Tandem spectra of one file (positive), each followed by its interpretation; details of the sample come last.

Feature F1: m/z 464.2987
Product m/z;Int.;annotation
170.117;0.52;C9H16NO2+
182.117;0.09;C10H16NO2+
214.107;0.20;C10H16NO4+
235.169;0.08;C15H23O2+
264.159;0.12;C15H22NO3+
276.159;0.74;C16H22NO3+
304.153;0.19;C17H22NO4+
322.164;0.41;C17H24NO5+
322.236;0.18;C19H32NO3+
360.253;0.09;C22H34NO3+
386.268;0.20;C24H36NO3+
432.273;0.43;C25H38NO5+
446.289;0.18;C26H40NO5+
464.299;1.00;C26H42NO6+ precursor
Assignment: Composition C26H42NO6+; not identified further. Retention time: 400 s.

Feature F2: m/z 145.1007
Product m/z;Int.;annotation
62.929;0.03;
91.054;0.05;C7H7+
100.039;0.01;
100.112;0.02;
103.955;0.01;
105.070;0.08;C8H9+
117.070;0.19;C9H9+
118.065;0.03;
118.073;0.01;
121.966;0.18;
129.070;0.01;C10H9+
130.077;0.07;C10H10+•
143.085;0.03;
145.101;1.00;C11H13+ precursor
Assignment: Composition C11H13+; not identified further. Retention time: 438 s.

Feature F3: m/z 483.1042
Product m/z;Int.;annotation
198.111;0.04;
287.054;0.28;C15H11O6+
382.330;0.05;
422.078;0.04;
433.069;0.07;
437.101;0.31;C27H17O6+
438.104;0.06;
450.072;0.17;C27H14O7+•
451.078;0.10;
465.095;0.55;C28H17O7+
466.099;0.11;
468.082;0.24;C27H16O8+•
469.086;0.03;
483.106;1.00;C28H19O8+ precursor
Assignment: C28H19O8+; most likely C28H18O8 as [M+H]+. No structure assigned. Retention time: 384 s.

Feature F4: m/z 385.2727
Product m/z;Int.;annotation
67.054;0.24;C5H7+
81.070;0.27;C6H9+
93.070;0.19;C7H9+
95.085;0.26;C7H11+
105.070;0.20;C8H9+
107.085;0.31;C8H11+
109.101;1.00;C8H13+
119.085;0.19;C9H11+
145.101;0.29;C11H13+
159.116;0.21;C12H15+
187.148;0.34;C14H19+
201.163;0.35;C15H21+
349.251;0.37;
367.262;0.18;
Assignment: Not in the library, but it fragments like Dehydroeburicoic acid (C=C(CCC(C(=O)O)C1CCC2(C)C3=CCC4C(C)(CCC(O)C4(C)C)C3=CCC12C)C(C)C) offset by -84.0939 = -C6H12. So [M+H]+ of C25H36O3. The formula is firmer than the structure. Retention time: 431 s.

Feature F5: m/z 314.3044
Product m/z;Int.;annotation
57.070;0.06;C4H9+
71.085;0.05;C5H11+
86.060;0.07;C4H8NO+
100.075;0.13;C5H10NO+
273.075;0.28;
296.294;1.00;C19H38NO+
297.297;0.13;
314.306;0.36;C19H40NO2+ precursor
Assignment: C19H40NO2+; most likely C19H39NO2 as [M+H]+. No structure assigned. Retention time: 388 s.

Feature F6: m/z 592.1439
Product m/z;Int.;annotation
175.075;0.32;C11H11O2+
203.070;0.85;C12H11O3+
215.070;0.15;C13H11O3+
231.065;0.24;C13H11O4+
243.064;0.36;C14H11O4+
245.080;0.18;C14H13O4+
259.060;0.28;C14H11O5+
271.059;1.00;C15H11O5+
287.054;0.50;C15H11O6+
288.061;0.16;
289.070;0.76;C15H13O6+
299.054;0.41;C16H11O6+
575.116;0.90;C30H23O12+
576.119;0.16;
Assignment: C30H26NO12+; most likely C30H22O12 as [M+NH4]+. No structure assigned. Retention time: 393 s.

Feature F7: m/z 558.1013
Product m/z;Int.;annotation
243.065;0.82;C14H11O4+
250.086;0.19;C16H12NO2+
259.059;0.16;C14H11O5+
269.104;0.67;
270.051;0.19;C15H10O5+•
271.059;0.32;C15H11O5+
283.059;0.23;C16H11O5+
464.051;0.10;
480.046;0.46;
495.069;0.38;C28H15O9+
497.084;0.12;C28H17O9+
523.064;1.00;C29H15O10+
524.068;0.16;
541.073;0.52;
Assignment: C29H20NO11+; most likely C29H16O11 as [M+NH4]+. No structure assigned. Retention time: 369 s.

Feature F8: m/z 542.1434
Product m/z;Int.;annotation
245.044;0.15;C13H9O5+
354.145;0.09;
435.109;0.08;
450.133;0.19;C28H20NO5+
463.102;0.09;C25H19O9+
478.127;0.29;C29H20NO6+
479.134;0.12;C29H21NO6+•
480.145;0.13;
506.122;1.00;C30H20NO7+
507.127;0.19;
523.126;0.09;
524.133;0.86;C30H22NO8+
525.138;0.14;
542.144;0.26;C30H24NO9+ precursor
Assignment: C30H24NO9+; most likely C30H23NO9 as [M+H]+. No structure assigned. Retention time: 391 s.
Ranked candidates for C30H23NO9 [M+H]+: CC=CC=Cc1cc2cc3c(c(O)c2c(=O)[nH]1)C1(CC3)C(=O)c2c(O)c3c(c(O)c2C1O)C(=O)C=C(OC)C3=O, p=22%; COC1=C(C(=O)O)C(C)C2(O)C3Nc4c(cc(O)c5c4C(=O)c4c(O)ccc(O)c4C5=O)C2C1c1ccccc13, p=6%; something else, p=72%

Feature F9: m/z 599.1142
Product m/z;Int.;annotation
243.064;0.02;C14H11O4+
254.054;0.03;
265.046;0.28;C14H10NaO4+
266.052;0.02;
287.087;0.02;C14H16NaO5+
293.041;0.22;C15H10NaO5+
294.049;0.15;C15H11NaO5+•
311.052;0.40;C15H12NaO6+
312.056;0.04;
352.079;0.03;
566.051;0.02;
581.099;0.05;
599.114;1.00;C30H24NaO12+ precursor
Assignment: Composition C30H24NaO12+; not identified further. Retention time: 367 s.

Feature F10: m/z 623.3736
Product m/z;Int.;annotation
67.054;0.08;C5H7+
71.049;0.06;C4H7O+
109.101;0.16;C8H13+
119.085;0.03;C9H11+
137.096;0.04;C9H13O+
173.117;0.04;C9H17O3+
195.099;0.08;C9H16NaO3+
209.114;0.02;C10H18NaO3+
241.140;0.03;C11H22NaO4+
397.257;0.07;C22H37O6+
405.224;0.18;C21H34NaO6+
451.265;0.44;C23H40NaO7+
452.269;0.06;
623.375;1.00;C32H56NaO10+ precursor
Assignment: C32H56NaO10+; most likely C32H56O10 as [M+Na]+. No structure assigned. Retention time: 451 s.

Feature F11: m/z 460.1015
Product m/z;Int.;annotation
119.085;0.11;
331.083;0.05;
442.091;1.00;C25H16NO7+
443.094;0.18;
460.101;0.29;C25H18NO8+ precursor
Assignment: Best ion formula, uncertain: C25H18NO8+. Retention time: 362 s.

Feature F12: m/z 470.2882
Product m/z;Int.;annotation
95.085;0.07;C7H11+
109.101;0.11;C8H13+
125.096;0.12;C8H13O+
146.060;0.18;C9H8NO+
161.132;0.06;C12H17+
172.039;0.47;C10H6NO2+
190.049;1.00;C10H8NO3+
219.210;0.06;C16H27+
261.220;0.19;C18H29O+
424.283;0.06;C27H38NO3+
429.298;0.07;
452.278;0.57;C28H38NO4+
453.281;0.10;
470.288;0.64;C28H40NO5+ precursor
Assignment: Composition C28H40NO5+; not identified further. Retention time: 446 s.

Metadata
Organism or sample type: Alternaria
MS platform: Q Exactive
Time: 3 weeks
Method: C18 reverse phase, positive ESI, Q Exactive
Material: fungal culture extract
Extract: ethyl acetate
Study: Chemical and Genetic Fungal Diversity
Tags: LCMS, ALTERNARIA
Repository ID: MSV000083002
